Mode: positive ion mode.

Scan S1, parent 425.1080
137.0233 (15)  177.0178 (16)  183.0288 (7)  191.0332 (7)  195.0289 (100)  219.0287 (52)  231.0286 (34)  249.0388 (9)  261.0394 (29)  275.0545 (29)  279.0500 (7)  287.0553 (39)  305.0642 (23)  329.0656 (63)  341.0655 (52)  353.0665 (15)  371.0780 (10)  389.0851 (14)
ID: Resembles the [M+H]+ spectrum of 1,5-anhydro-1-[2,4,6-trihydroxy-3-(4-hydroxybenzoyl)phenyl]-d-glucitol (O=C(c1ccc(O)cc1)c1c(O)cc(O)c(C2OC(CO)C(O)C(O)C2O)c1O, m/z 409.1129); the precursor differs by +O. (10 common, 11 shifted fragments) Ion C19H21O11+, neutral C19H20O11. Likely change: an extra oxygen (hydroxylated or oxidized form). The link is tentative. Retention 3.0 min.
Peaks: 353.0665 C19H13O7+; 341.0655 C18H13O7+; 329.0656 C17H13O7+; 287.0553 C15H11O6+; 279.0500 C13H11O7+; 275.0545 C14H11O6+; 261.0394 C13H9O6+; 249.0388 C12H9O6+; 231.0286 C12H7O5+; 219.0287 C11H7O5+; 195.0289 C9H7O5+; 183.0288 C8H7O5+; 177.0178 C9H5O4+; 137.0233 C7H5O3+

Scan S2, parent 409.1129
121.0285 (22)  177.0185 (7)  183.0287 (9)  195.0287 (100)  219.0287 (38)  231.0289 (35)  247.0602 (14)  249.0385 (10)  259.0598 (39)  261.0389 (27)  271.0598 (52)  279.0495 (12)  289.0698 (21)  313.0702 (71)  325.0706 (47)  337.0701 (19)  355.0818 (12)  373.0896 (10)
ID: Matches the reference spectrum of 1,5-anhydro-1-[2,4,6-trihydroxy-3-(4-hydroxybenzoyl)phenyl]-d-glucitol. Formula C19H20O10, ion [M+H]+, structure O=C(c1ccc(O)cc1)c1c(O)cc(O)c(C2OC(CO)C(O)C(O)C2O)c1O. Belongs to Organic oxygen compounds / Organooxygen compounds. Retention 3.0 min.
Peaks: 355.0818 C19H15O7+; 337.0701 C19H13O6+; 325.0706 C18H13O6+; 313.0702 C17H13O6+; 279.0495 C13H11O7+; 271.0598 C15H11O5+; 261.0389 C13H9O6+; 259.0598 C14H11O5+; 247.0602 C13H11O5+ (piece *c1c(O)cc(O)c(C(=O)c2ccc(O)cc2)c1O); 231.0289 C12H7O5+; 219.0287 C11H7O5+; 195.0287 C9H7O5+; 183.0287 C8H7O5+; 177.0185 C9H5O4+; 121.0285 C7H5O2+ (piece *C(=O)c1ccc(O)cc1)

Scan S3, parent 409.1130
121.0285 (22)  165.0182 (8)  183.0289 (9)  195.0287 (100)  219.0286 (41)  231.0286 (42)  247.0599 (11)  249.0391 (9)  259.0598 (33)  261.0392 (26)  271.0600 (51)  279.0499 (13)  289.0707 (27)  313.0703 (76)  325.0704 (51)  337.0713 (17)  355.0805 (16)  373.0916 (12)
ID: Level 2: 1,5-anhydro-1-[2,4,6-trihydroxy-3-(4-hydroxybenzoyl)phenyl]-d-glucitol | C19H20O10 | [M+H]+ | O=C(c1ccc(O)cc1)c1c(O)cc(O)c(C2OC(CO)C(O)C(O)C2O)c1O Regioisomers cannot be ruled out by MS2. Class: Organic oxygen compounds / Organooxygen compounds. Retention 2.9 min.
Peaks: 373.0916 C19H17O8+; 337.0713 C19H13O6+; 325.0704 C18H13O6+; 313.0703 C17H13O6+; 289.0707 C15H13O6+; 279.0499 C13H11O7+; 271.0600 C15H11O5+; 261.0392 C13H9O6+; 259.0598 C14H11O5+; 249.0391 C12H9O6+; 247.0599 C13H11O5+ (piece *c1c(O)cc(O)c(C(=O)c2ccc(O)cc2)c1O); 231.0286 C12H7O5+; 219.0286 C11H7O5+; 195.0287 C9H7O5+; 183.0289 C8H7O5+; 165.0182 C8H5O4+; 121.0285 C7H5O2+ (piece *C(=O)c1ccc(O)cc1)

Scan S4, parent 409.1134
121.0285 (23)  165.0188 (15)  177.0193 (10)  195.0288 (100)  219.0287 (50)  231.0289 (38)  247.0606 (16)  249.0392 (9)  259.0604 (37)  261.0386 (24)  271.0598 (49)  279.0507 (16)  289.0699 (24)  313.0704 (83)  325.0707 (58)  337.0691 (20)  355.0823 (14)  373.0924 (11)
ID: [M+H]+, C19H20O10, O=C(c1ccc(O)cc1)c1c(O)cc(O)c(C2OC(CO)C(O)C(O)C2O)c1O, 1,5-anhydro-1-[2,4,6-trihydroxy-3-(4-hydroxybenzoyl)phenyl]-d-glucitol [level 2] A positional isomer or stereoisomer could give the same spectrum. Retention 2.8 min.
Peaks: 373.0924 C19H17O8+; 355.0823 C19H15O7+; 325.0707 C18H13O6+; 313.0704 C17H13O6+; 279.0507 C13H11O7+; 271.0598 C15H11O5+; 259.0604 C14H11O5+; 249.0392 C12H9O6+; 247.0606 C13H11O5+ (piece *c1c(O)cc(O)c(C(=O)c2ccc(O)cc2)c1O); 231.0289 C12H7O5+; 219.0287 C11H7O5+; 195.0288 C9H7O5+; 177.0193 C9H5O4+; 165.0188 C8H5O4+; 121.0285 C7H5O2+ (piece *C(=O)c1ccc(O)cc1)

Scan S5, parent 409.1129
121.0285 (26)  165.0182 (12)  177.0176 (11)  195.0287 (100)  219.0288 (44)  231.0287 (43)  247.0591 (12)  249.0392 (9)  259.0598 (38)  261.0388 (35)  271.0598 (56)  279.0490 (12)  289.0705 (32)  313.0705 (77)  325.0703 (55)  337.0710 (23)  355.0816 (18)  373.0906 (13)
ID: 1,5-anhydro-1-[2,4,6-trihydroxy-3-(4-hydroxybenzoyl)phenyl]-d-glucitol, C19H20O10, [M+H]+, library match (level 2). SMILES O=C(c1ccc(O)cc1)c1c(O)cc(O)c(C2OC(CO)C(O)C(O)C2O)c1O Stereochemistry is not determined. Class: Organic oxygen compounds / Organooxygen compounds. Retention 3.0 min.
Peaks: 355.0816 C19H15O7+; 337.0710 C19H13O6+; 325.0703 C18H13O6+; 313.0705 C17H13O6+; 289.0705 C15H13O6+; 271.0598 C15H11O5+; 261.0388 C13H9O6+; 259.0598 C14H11O5+; 249.0392 C12H9O6+; 231.0287 C12H7O5+; 219.0288 C11H7O5+; 195.0287 C9H7O5+; 177.0176 C9H5O4+; 165.0182 C8H5O4+; 121.0285 C7H5O2+ (piece *C(=O)c1ccc(O)cc1)

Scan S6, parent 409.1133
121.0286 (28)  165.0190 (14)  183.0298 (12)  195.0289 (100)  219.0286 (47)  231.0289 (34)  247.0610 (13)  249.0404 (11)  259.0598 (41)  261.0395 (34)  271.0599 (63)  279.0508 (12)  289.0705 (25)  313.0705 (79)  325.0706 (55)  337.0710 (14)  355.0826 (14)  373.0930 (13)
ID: 1,5-anhydro-1-[2,4,6-trihydroxy-3-(4-hydroxybenzoyl)phenyl]-d-glucitol, C19H20O10, [M+H]+, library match (level 2). SMILES O=C(c1ccc(O)cc1)c1c(O)cc(O)c(C2OC(CO)C(O)C(O)C2O)c1O Isomers are not excluded. Belongs to Organooxygen compounds. Retention 2.8 min.
Peaks: 373.0930 C19H17O8+; 355.0826 C19H15O7+; 337.0710 C19H13O6+; 325.0706 C18H13O6+; 313.0705 C17H13O6+; 289.0705 C15H13O6+; 279.0508 C13H11O7+; 271.0599 C15H11O5+; 261.0395 C13H9O6+; 259.0598 C14H11O5+; 249.0404 C12H9O6+; 247.0610 C13H11O5+ (piece *c1c(O)cc(O)c(C(=O)c2ccc(O)cc2)c1O); 231.0289 C12H7O5+; 219.0286 C11H7O5+; 195.0289 C9H7O5+; 183.0298 C8H7O5+; 165.0190 C8H5O4+; 121.0286 C7H5O2+ (piece *C(=O)c1ccc(O)cc1)

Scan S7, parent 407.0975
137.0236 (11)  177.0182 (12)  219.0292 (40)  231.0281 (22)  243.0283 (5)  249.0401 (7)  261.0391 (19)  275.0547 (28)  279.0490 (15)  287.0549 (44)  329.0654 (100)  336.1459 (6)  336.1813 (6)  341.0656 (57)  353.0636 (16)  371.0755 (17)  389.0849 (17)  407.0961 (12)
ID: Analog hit: 1,5-anhydro-1-[2,4,6-trihydroxy-3-(4-hydroxybenzoyl)phenyl]-d-glucitol | O=C(c1ccc(O)cc1)c1c(O)cc(O)c(C2OC(CO)C(O)C(O)C2O)c1O | [M+H-H2O]+ | delta +15.9949 | +O. (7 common, 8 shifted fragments) That gives C19H19O10+. Reads as an extra oxygen (hydroxylated or oxidized form). The formula is firmer than the structure. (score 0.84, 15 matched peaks). Retention 3.0 min.
Peaks: 407.0961 C19H19O10+ precursor; 371.0755 C19H15O8+; 341.0656 C18H13O7+; 329.0654 C17H13O7+; 287.0549 C15H11O6+; 275.0547 C14H11O6+; 261.0391 C13H9O6+; 243.0283 C13H7O5+; 219.0292 C11H7O5+; 177.0182 C9H5O4+; 137.0236 C7H5O3+

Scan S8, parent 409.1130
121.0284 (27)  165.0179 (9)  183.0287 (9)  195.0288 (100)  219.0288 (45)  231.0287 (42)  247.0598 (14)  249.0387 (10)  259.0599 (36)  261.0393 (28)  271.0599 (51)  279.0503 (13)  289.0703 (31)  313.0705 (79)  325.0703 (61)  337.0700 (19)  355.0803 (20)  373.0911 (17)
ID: [M+H]+, C19H20O10, O=C(c1ccc(O)cc1)c1c(O)cc(O)c(C2OC(CO)C(O)C(O)C2O)c1O, 1,5-anhydro-1-[2,4,6-trihydroxy-3-(4-hydroxybenzoyl)phenyl]-d-glucitol [level 2] Isomers are not excluded. Retention 3.0 min.
Peaks: 325.0703 C18H13O6+; 313.0705 C17H13O6+; 289.0703 C15H13O6+; 279.0503 C13H11O7+; 271.0599 C15H11O5+; 261.0393 C13H9O6+; 259.0599 C14H11O5+; 247.0598 C13H11O5+ (piece *c1c(O)cc(O)c(C(=O)c2ccc(O)cc2)c1O); 231.0287 C12H7O5+; 219.0288 C11H7O5+; 195.0288 C9H7O5+; 183.0287 C8H7O5+; 165.0179 C8H5O4+; 121.0284 C7H5O2+ (piece *C(=O)c1ccc(O)cc1)

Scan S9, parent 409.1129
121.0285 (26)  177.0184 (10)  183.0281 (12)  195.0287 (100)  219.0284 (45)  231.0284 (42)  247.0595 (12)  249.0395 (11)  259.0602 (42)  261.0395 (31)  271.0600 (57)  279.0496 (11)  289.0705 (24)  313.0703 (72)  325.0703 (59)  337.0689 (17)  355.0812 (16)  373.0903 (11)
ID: Level 2: 1,5-anhydro-1-[2,4,6-trihydroxy-3-(4-hydroxybenzoyl)phenyl]-d-glucitol | C19H20O10 | [M+H]+ | O=C(c1ccc(O)cc1)c1c(O)cc(O)c(C2OC(CO)C(O)C(O)C2O)c1O Regioisomers cannot be ruled out by MS2. Retention 2.9 min.
Peaks: 355.0812 C19H15O7+; 325.0703 C18H13O6+; 313.0703 C17H13O6+; 289.0705 C15H13O6+; 279.0496 C13H11O7+; 271.0600 C15H11O5+; 261.0395 C13H9O6+; 259.0602 C14H11O5+; 249.0395 C12H9O6+; 247.0595 C13H11O5+ (piece *c1c(O)cc(O)c(C(=O)c2ccc(O)cc2)c1O); 231.0284 C12H7O5+; 219.0284 C11H7O5+; 195.0287 C9H7O5+; 183.0281 C8H7O5+; 177.0184 C9H5O4+; 121.0285 C7H5O2+ (piece *C(=O)c1ccc(O)cc1)

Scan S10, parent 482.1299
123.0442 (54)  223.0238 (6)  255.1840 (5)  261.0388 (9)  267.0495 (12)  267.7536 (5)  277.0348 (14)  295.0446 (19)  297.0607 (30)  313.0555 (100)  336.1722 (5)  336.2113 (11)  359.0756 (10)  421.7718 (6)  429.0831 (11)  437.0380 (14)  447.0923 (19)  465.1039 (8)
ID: Likely formula C21H20O12 ([M+NH4]+, ion C21H24NO12+). Likely class: Flavonoids. Estimated probability 0.97. Retention 2.8 min.
Peaks: 465.1039 C21H21O12+; 447.0923 C21H19O11+; 429.0831 C21H17O10+; 359.0756 C18H15O8+; 313.0555 C13H13O9+; 297.0607 C13H13O8+; 295.0446 C13H11O8+; 277.0348 C13H9O7+; 267.0495 C12H11O7+; 261.0388 C13H9O6+; 223.0238 C10H7O6+; 123.0442 C7H7O2+

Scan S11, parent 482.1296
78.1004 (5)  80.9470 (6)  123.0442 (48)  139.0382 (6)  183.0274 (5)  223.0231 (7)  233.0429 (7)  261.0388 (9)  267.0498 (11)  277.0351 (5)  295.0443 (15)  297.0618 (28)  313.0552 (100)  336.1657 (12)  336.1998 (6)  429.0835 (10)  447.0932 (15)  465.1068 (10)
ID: Likely formula C21H20O12 ([M+NH4]+, ion C21H24NO12+). Likely class: Flavonoids. Estimated probability 0.97. Retention 2.9 min.
Peaks: 447.0932 C21H19O11+; 429.0835 C21H17O10+; 313.0552 C13H13O9+; 297.0618 C13H13O8+; 277.0351 C13H9O7+; 267.0498 C12H11O7+; 261.0388 C13H9O6+; 223.0231 C10H7O6+; 123.0442 C7H7O2+

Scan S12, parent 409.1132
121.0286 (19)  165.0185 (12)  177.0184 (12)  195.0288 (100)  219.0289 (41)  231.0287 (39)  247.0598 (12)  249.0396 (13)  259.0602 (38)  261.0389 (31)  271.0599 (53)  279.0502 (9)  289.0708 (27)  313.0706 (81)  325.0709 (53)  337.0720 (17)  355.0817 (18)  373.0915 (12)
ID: 1,5-anhydro-1-[2,4,6-trihydroxy-3-(4-hydroxybenzoyl)phenyl]-d-glucitol, C19H20O10, [M+H]+, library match (level 2). SMILES O=C(c1ccc(O)cc1)c1c(O)cc(O)c(C2OC(CO)C(O)C(O)C2O)c1O No standard was run, so an isomer is possible. Retention 2.8 min.
Peaks: 373.0915 C19H17O8+; 355.0817 C19H15O7+; 337.0720 C19H13O6+; 325.0709 C18H13O6+; 313.0706 C17H13O6+; 289.0708 C15H13O6+; 279.0502 C13H11O7+; 271.0599 C15H11O5+; 261.0389 C13H9O6+; 259.0602 C14H11O5+; 249.0396 C12H9O6+; 247.0598 C13H11O5+ (piece *c1c(O)cc(O)c(C(=O)c2ccc(O)cc2)c1O); 231.0287 C12H7O5+; 219.0289 C11H7O5+; 195.0288 C9H7O5+; 177.0184 C9H5O4+; 165.0185 C8H5O4+; 121.0286 C7H5O2+ (piece *C(=O)c1ccc(O)cc1)

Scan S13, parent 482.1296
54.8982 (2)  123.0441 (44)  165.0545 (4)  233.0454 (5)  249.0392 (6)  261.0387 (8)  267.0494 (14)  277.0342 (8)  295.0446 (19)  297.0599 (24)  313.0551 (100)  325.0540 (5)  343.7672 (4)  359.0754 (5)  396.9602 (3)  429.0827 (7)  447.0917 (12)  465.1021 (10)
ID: Likely formula C21H20O12 ([M+NH4]+, ion C21H24NO12+). Likely class: Flavonoids. Estimated probability 0.99. Retention 2.8 min.
Peaks: 465.1021 C21H21O12+; 447.0917 C21H19O11+; 429.0827 C21H17O10+; 313.0551 C13H13O9+; 295.0446 C13H11O8+; 277.0342 C13H9O7+; 267.0494 C12H11O7+; 249.0392 C12H9O6+; 233.0454 C12H9O5+; 165.0545 C9H9O3+; 123.0441 C7H7O2+

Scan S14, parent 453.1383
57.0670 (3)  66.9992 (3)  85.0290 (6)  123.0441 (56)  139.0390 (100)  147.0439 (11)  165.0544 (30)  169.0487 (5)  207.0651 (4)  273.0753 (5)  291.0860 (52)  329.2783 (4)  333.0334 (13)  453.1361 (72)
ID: [M+H]+ of C21H24O11. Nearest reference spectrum Catechin 3-O-glucose, OCC1OC(OC2Cc3c(O)cc(O)cc3OC2c2ccc(O)c(O)c2)C(O)C(O)C1O; the fit is partial, so an isomer is as likely. Class: Phenylpropanoids and polyketides > Flavonoids. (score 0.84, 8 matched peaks). Retention 3.0 min.
Peaks: 453.1361 C21H25O11+ precursor; 291.0860 C15H15O6+; 273.0753 C15H13O5+; 207.0651 C11H11O4+; 165.0544 C9H9O3+; 147.0439 C9H7O2+; 139.0390 C7H7O3+; 123.0441 C7H7O2+; 85.0290 C4H5O2+

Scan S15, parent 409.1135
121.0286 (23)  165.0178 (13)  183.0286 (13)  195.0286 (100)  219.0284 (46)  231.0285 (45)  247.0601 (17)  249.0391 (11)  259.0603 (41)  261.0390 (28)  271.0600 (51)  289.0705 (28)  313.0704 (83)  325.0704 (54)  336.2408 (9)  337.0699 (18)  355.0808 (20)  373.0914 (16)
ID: [M+H]+, C19H20O10, O=C(c1ccc(O)cc1)c1c(O)cc(O)c(C2OC(CO)C(O)C(O)C2O)c1O, 1,5-anhydro-1-[2,4,6-trihydroxy-3-(4-hydroxybenzoyl)phenyl]-d-glucitol [level 2] A positional isomer or stereoisomer could give the same spectrum. Retention 2.8 min.
Peaks: 373.0914 C19H17O8+; 355.0808 C19H15O7+; 325.0704 C18H13O6+; 313.0704 C17H13O6+; 289.0705 C15H13O6+; 271.0600 C15H11O5+; 261.0390 C13H9O6+; 259.0603 C14H11O5+; 249.0391 C12H9O6+; 247.0601 C13H11O5+ (piece *c1c(O)cc(O)c(C(=O)c2ccc(O)cc2)c1O); 231.0285 C12H7O5+; 219.0284 C11H7O5+; 195.0286 C9H7O5+; 183.0286 C8H7O5+; 165.0178 C8H5O4+; 121.0286 C7H5O2+ (piece *C(=O)c1ccc(O)cc1)

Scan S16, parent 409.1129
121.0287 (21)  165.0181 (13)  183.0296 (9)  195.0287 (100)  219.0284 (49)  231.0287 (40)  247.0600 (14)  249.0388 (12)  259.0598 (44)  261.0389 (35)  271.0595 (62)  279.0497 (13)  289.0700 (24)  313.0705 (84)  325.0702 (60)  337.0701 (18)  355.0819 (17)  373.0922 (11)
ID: [M+H]+, C19H20O10, O=C(c1ccc(O)cc1)c1c(O)cc(O)c(C2OC(CO)C(O)C(O)C2O)c1O, 1,5-anhydro-1-[2,4,6-trihydroxy-3-(4-hydroxybenzoyl)phenyl]-d-glucitol [level 2] Isomers are not excluded. Retention 2.9 min.
Peaks: 373.0922 C19H17O8+; 355.0819 C19H15O7+; 325.0702 C18H13O6+; 313.0705 C17H13O6+; 279.0497 C13H11O7+; 261.0389 C13H9O6+; 259.0598 C14H11O5+; 249.0388 C12H9O6+; 247.0600 C13H11O5+ (piece *c1c(O)cc(O)c(C(=O)c2ccc(O)cc2)c1O); 231.0287 C12H7O5+; 219.0284 C11H7O5+; 195.0287 C9H7O5+; 183.0296 C8H7O5+; 165.0181 C8H5O4+; 121.0287 C7H5O2+ (piece *C(=O)c1ccc(O)cc1)

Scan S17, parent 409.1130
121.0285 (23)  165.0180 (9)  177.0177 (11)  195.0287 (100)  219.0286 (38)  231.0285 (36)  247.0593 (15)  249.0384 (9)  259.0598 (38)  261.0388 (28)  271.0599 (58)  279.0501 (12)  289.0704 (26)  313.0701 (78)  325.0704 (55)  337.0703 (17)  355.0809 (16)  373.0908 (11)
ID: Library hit: 1,5-anhydro-1-[2,4,6-trihydroxy-3-(4-hydroxybenzoyl)phenyl]-d-glucitol; C19H20O10; [M+H]+; C1(CO)OC(c2c(O)cc(O)c(C(=O)c3ccc(O)cc3)c2O)C(O)C(O)C1O. Belongs to Organic oxygen compounds / Organooxygen compounds. Retention 3.0 min.
Peaks: 355.0809 C19H15O7+; 337.0703 C19H13O6+; 325.0704 C18H13O6+; 313.0701 C17H13O6+; 289.0704 C15H13O6+; 279.0501 C13H11O7+; 271.0599 C15H11O5+; 261.0388 C13H9O6+; 259.0598 C14H11O5+; 231.0285 C12H7O5+; 219.0286 C11H7O5+; 195.0287 C9H7O5+; 177.0177 C9H5O4+; 165.0180 C8H5O4+; 121.0285 C7H5O2+ (piece *C(=O)c1ccc(O)cc1)

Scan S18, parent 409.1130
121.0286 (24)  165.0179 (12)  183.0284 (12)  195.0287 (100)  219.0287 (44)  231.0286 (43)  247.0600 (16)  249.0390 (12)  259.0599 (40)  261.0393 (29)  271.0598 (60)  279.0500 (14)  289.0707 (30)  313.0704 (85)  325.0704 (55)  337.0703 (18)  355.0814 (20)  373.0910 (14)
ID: [M+H]+ of 1,5-anhydro-1-[2,4,6-trihydroxy-3-(4-hydroxybenzoyl)phenyl]-d-glucitol (C19H20O10); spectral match. O=C(c1ccc(O)cc1)c1c(O)cc(O)c(C2OC(CO)C(O)C(O)C2O)c1O Regioisomers cannot be ruled out by MS2. Retention 3.0 min.
Peaks: 355.0814 C19H15O7+; 337.0703 C19H13O6+; 325.0704 C18H13O6+; 313.0704 C17H13O6+; 289.0707 C15H13O6+; 279.0500 C13H11O7+; 271.0598 C15H11O5+; 261.0393 C13H9O6+; 259.0599 C14H11O5+; 249.0390 C12H9O6+; 247.0600 C13H11O5+ (piece *c1c(O)cc(O)c(C(=O)c2ccc(O)cc2)c1O); 231.0286 C12H7O5+; 219.0287 C11H7O5+; 195.0287 C9H7O5+; 183.0284 C8H7O5+; 165.0179 C8H5O4+; 121.0286 C7H5O2+ (piece *C(=O)c1ccc(O)cc1)

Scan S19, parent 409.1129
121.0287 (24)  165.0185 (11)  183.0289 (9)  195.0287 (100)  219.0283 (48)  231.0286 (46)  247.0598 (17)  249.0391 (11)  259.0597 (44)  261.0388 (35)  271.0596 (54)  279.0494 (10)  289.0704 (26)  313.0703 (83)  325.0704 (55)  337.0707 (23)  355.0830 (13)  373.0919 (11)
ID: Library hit: 1,5-anhydro-1-[2,4,6-trihydroxy-3-(4-hydroxybenzoyl)phenyl]-d-glucitol; C19H20O10; [M+H]+; O=C(c1ccc(O)cc1)c1c(O)cc(O)c(C2OC(CO)C(O)C(O)C2O)c1O. Isomers are not excluded. Compound class: Organic oxygen compounds / Organooxygen compounds. Retention 2.9 min.
Peaks: 373.0919 C19H17O8+; 337.0707 C19H13O6+; 325.0704 C18H13O6+; 313.0703 C17H13O6+; 289.0704 C15H13O6+; 279.0494 C13H11O7+; 271.0596 C15H11O5+; 259.0597 C14H11O5+; 249.0391 C12H9O6+; 247.0598 C13H11O5+ (piece *c1c(O)cc(O)c(C(=O)c2ccc(O)cc2)c1O); 231.0286 C12H7O5+; 219.0283 C11H7O5+; 195.0287 C9H7O5+; 183.0289 C8H7O5+; 165.0185 C8H5O4+; 121.0287 C7H5O2+ (piece *C(=O)c1ccc(O)cc1)

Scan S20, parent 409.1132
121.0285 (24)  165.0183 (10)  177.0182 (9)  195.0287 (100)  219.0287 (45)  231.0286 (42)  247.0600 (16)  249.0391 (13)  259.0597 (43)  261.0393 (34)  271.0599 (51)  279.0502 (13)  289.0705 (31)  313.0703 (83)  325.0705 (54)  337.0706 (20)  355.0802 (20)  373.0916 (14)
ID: C19H20O10, seen as [M+H]+. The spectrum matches 1,5-anhydro-1-[2,4,6-trihydroxy-3-(4-hydroxybenzoyl)phenyl]-d-glucitol, O=C(c1ccc(O)cc1)c1c(O)cc(O)c(C2OC(CO)C(O)C(O)C2O)c1O (MSI level 2). Retention 3.0 min.
Peaks: 373.0916 C19H17O8+; 337.0706 C19H13O6+; 325.0705 C18H13O6+; 313.0703 C17H13O6+; 289.0705 C15H13O6+; 279.0502 C13H11O7+; 271.0599 C15H11O5+; 261.0393 C13H9O6+; 259.0597 C14H11O5+; 249.0391 C12H9O6+; 247.0600 C13H11O5+ (piece *c1c(O)cc(O)c(C(=O)c2ccc(O)cc2)c1O); 231.0286 C12H7O5+; 219.0287 C11H7O5+; 195.0287 C9H7O5+; 177.0182 C9H5O4+; 165.0183 C8H5O4+; 121.0285 C7H5O2+ (piece *C(=O)c1ccc(O)cc1)

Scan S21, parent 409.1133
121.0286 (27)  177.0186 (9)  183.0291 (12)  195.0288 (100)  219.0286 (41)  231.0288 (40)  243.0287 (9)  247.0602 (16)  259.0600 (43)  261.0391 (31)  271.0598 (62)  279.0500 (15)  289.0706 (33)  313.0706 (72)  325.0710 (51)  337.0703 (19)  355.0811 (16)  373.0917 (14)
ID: Level 2: 1,5-anhydro-1-[2,4,6-trihydroxy-3-(4-hydroxybenzoyl)phenyl]-d-glucitol | C19H20O10 | [M+H]+ | O=C(c1ccc(O)cc1)c1c(O)cc(O)c(C2OC(CO)C(O)C(O)C2O)c1O No standard was run, so an isomer is possible. Retention 2.8 min.
Peaks: 373.0917 C19H17O8+; 355.0811 C19H15O7+; 337.0703 C19H13O6+; 325.0710 C18H13O6+; 313.0706 C17H13O6+; 289.0706 C15H13O6+; 279.0500 C13H11O7+; 271.0598 C15H11O5+; 261.0391 C13H9O6+; 259.0600 C14H11O5+; 247.0602 C13H11O5+ (piece *c1c(O)cc(O)c(C(=O)c2ccc(O)cc2)c1O); 243.0287 C13H7O5+; 231.0288 C12H7O5+; 219.0286 C11H7O5+; 195.0288 C9H7O5+; 183.0291 C8H7O5+; 177.0186 C9H5O4+; 121.0286 C7H5O2+ (piece *C(=O)c1ccc(O)cc1)

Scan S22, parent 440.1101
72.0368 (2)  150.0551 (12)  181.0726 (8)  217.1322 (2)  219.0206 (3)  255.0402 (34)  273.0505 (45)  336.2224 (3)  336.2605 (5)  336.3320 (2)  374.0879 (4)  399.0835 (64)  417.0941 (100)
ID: No confident match or formula. Retention 2.8 min.

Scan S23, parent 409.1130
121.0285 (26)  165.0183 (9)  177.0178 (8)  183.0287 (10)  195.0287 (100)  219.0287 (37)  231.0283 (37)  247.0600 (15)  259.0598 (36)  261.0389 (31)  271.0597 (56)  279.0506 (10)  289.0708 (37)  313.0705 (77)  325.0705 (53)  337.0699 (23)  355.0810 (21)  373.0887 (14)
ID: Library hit: 1,5-anhydro-1-[2,4,6-trihydroxy-3-(4-hydroxybenzoyl)phenyl]-d-glucitol; C19H20O10; [M+H]+; O=C(c1ccc(O)cc1)c1c(O)cc(O)c(C2OC(CO)C(O)C(O)C2O)c1O. Retention 2.9 min.
Peaks: 355.0810 C19H15O7+; 325.0705 C18H13O6+; 313.0705 C17H13O6+; 289.0708 C15H13O6+; 279.0506 C13H11O7+; 271.0597 C15H11O5+; 261.0389 C13H9O6+; 259.0598 C14H11O5+; 247.0600 C13H11O5+ (piece *c1c(O)cc(O)c(C(=O)c2ccc(O)cc2)c1O); 231.0283 C12H7O5+; 219.0287 C11H7O5+; 195.0287 C9H7O5+; 183.0287 C8H7O5+; 177.0178 C9H5O4+; 165.0183 C8H5O4+; 121.0285 C7H5O2+ (piece *C(=O)c1ccc(O)cc1)

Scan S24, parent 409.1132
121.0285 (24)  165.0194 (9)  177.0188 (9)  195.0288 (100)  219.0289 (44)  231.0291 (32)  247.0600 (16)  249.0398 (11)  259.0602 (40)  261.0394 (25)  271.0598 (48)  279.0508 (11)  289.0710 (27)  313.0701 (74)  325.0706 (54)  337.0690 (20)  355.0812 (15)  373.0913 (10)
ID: C19H20O10, seen as [M+H]+. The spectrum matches 1,5-anhydro-1-[2,4,6-trihydroxy-3-(4-hydroxybenzoyl)phenyl]-d-glucitol, O=C(c1ccc(O)cc1)c1c(O)cc(O)c(C2OC(CO)C(O)C(O)C2O)c1O (MSI level 2). Belongs to Organic oxygen compounds > Organooxygen compounds. Retention 2.9 min.
Peaks: 373.0913 C19H17O8+; 355.0812 C19H15O7+; 325.0706 C18H13O6+; 313.0701 C17H13O6+; 289.0710 C15H13O6+; 279.0508 C13H11O7+; 271.0598 C15H11O5+; 261.0394 C13H9O6+; 259.0602 C14H11O5+; 249.0398 C12H9O6+; 247.0600 C13H11O5+ (piece *c1c(O)cc(O)c(C(=O)c2ccc(O)cc2)c1O); 231.0291 C12H7O5+; 219.0289 C11H7O5+; 195.0288 C9H7O5+; 177.0188 C9H5O4+; 165.0194 C8H5O4+; 121.0285 C7H5O2+ (piece *C(=O)c1ccc(O)cc1)

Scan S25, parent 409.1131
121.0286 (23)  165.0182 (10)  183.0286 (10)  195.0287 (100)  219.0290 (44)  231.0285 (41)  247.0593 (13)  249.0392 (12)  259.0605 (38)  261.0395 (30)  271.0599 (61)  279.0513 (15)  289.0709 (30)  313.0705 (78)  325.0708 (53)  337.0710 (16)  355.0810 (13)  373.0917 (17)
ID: C19H20O10, seen as [M+H]+. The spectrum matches 1,5-anhydro-1-[2,4,6-trihydroxy-3-(4-hydroxybenzoyl)phenyl]-d-glucitol, O=C(c1ccc(O)cc1)c1c(O)cc(O)c(C2OC(CO)C(O)C(O)C2O)c1O (MSI level 2). Class: Organic oxygen compounds > Organooxygen compounds. Retention 2.9 min.
Peaks: 373.0917 C19H17O8+; 355.0810 C19H15O7+; 337.0710 C19H13O6+; 325.0708 C18H13O6+; 313.0705 C17H13O6+; 289.0709 C15H13O6+; 279.0513 C13H11O7+; 271.0599 C15H11O5+; 261.0395 C13H9O6+; 259.0605 C14H11O5+; 249.0392 C12H9O6+; 231.0285 C12H7O5+; 219.0290 C11H7O5+; 195.0287 C9H7O5+; 183.0286 C8H7O5+; 165.0182 C8H5O4+; 121.0286 C7H5O2+ (piece *C(=O)c1ccc(O)cc1)

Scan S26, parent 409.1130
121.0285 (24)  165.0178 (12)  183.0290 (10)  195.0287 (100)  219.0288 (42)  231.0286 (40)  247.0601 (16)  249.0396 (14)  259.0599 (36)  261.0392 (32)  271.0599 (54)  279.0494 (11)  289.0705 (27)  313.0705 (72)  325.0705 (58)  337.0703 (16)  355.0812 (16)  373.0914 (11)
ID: Neutral formula C19H20O10 ([M+H]+); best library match 1,5-anhydro-1-[2,4,6-trihydroxy-3-(4-hydroxybenzoyl)phenyl]-d-glucitol, SMILES O=C(c1ccc(O)cc1)c1c(O)cc(O)c(C2OC(CO)C(O)C(O)C2O)c1O. Retention 3.0 min.
Peaks: 373.0914 C19H17O8+; 355.0812 C19H15O7+; 337.0703 C19H13O6+; 325.0705 C18H13O6+; 313.0705 C17H13O6+; 289.0705 C15H13O6+; 279.0494 C13H11O7+; 271.0599 C15H11O5+; 261.0392 C13H9O6+; 259.0599 C14H11O5+; 249.0396 C12H9O6+; 247.0601 C13H11O5+ (piece *c1c(O)cc(O)c(C(=O)c2ccc(O)cc2)c1O); 231.0286 C12H7O5+; 219.0288 C11H7O5+; 195.0287 C9H7O5+; 183.0290 C8H7O5+; 165.0178 C8H5O4+; 121.0285 C7H5O2+ (piece *C(=O)c1ccc(O)cc1)

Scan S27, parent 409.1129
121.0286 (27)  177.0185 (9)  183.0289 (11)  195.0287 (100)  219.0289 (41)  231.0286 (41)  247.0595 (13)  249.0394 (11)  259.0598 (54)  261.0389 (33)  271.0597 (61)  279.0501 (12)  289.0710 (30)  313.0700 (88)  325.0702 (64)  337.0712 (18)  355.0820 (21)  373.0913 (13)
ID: Putatively 1,5-anhydro-1-[2,4,6-trihydroxy-3-(4-hydroxybenzoyl)phenyl]-d-glucitol (C19H20O10, [M+H]+): O=C(c1ccc(O)cc1)c1c(O)cc(O)c(C2OC(CO)C(O)C(O)C2O)c1O. Belongs to Organic oxygen compounds > Organooxygen compounds. Retention 2.9 min.
Peaks: 373.0913 C19H17O8+; 355.0820 C19H15O7+; 337.0712 C19H13O6+; 325.0702 C18H13O6+; 289.0710 C15H13O6+; 279.0501 C13H11O7+; 271.0597 C15H11O5+; 261.0389 C13H9O6+; 259.0598 C14H11O5+; 249.0394 C12H9O6+; 247.0595 C13H11O5+ (piece *c1c(O)cc(O)c(C(=O)c2ccc(O)cc2)c1O); 231.0286 C12H7O5+; 219.0289 C11H7O5+; 195.0287 C9H7O5+; 183.0289 C8H7O5+; 177.0185 C9H5O4+; 121.0286 C7H5O2+ (piece *C(=O)c1ccc(O)cc1)

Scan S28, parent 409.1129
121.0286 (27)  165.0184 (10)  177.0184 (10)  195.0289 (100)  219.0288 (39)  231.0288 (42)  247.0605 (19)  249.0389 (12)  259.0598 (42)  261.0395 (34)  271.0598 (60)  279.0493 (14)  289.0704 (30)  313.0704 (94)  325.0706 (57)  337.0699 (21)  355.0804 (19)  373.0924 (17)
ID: Putatively 1,5-anhydro-1-[2,4,6-trihydroxy-3-(4-hydroxybenzoyl)phenyl]-d-glucitol (C19H20O10, [M+H]+): O=C(c1ccc(O)cc1)c1c(O)cc(O)c(C2OC(CO)C(O)C(O)C2O)c1O. (Organic oxygen compounds / Organooxygen compounds). Retention 2.9 min.
Peaks: 373.0924 C19H17O8+; 325.0706 C18H13O6+; 313.0704 C17H13O6+; 289.0704 C15H13O6+; 271.0598 C15H11O5+; 261.0395 C13H9O6+; 259.0598 C14H11O5+; 249.0389 C12H9O6+; 247.0605 C13H11O5+ (piece *c1c(O)cc(O)c(C(=O)c2ccc(O)cc2)c1O); 231.0288 C12H7O5+; 219.0288 C11H7O5+; 195.0289 C9H7O5+; 177.0184 C9H5O4+; 165.0184 C8H5O4+; 121.0286 C7H5O2+ (piece *C(=O)c1ccc(O)cc1)

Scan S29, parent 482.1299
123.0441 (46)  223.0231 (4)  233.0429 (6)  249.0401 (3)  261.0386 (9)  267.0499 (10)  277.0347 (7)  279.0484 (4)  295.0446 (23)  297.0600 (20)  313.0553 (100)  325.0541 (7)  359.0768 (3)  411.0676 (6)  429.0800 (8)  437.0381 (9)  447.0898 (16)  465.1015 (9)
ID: Likely formula C21H20O12 ([M+NH4]+, ion C21H24NO12+). Likely class: Flavonoids. Estimated probability 0.99. Retention 2.8 min.
Peaks: 313.0553 C13H13O9+; 297.0600 C13H13O8+; 295.0446 C13H11O8+; 277.0347 C13H9O7+; 267.0499 C12H11O7+; 123.0441 C7H7O2+

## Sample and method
Sample origin: Cola nitida
Acquired on: Orbitrap Fusion
Run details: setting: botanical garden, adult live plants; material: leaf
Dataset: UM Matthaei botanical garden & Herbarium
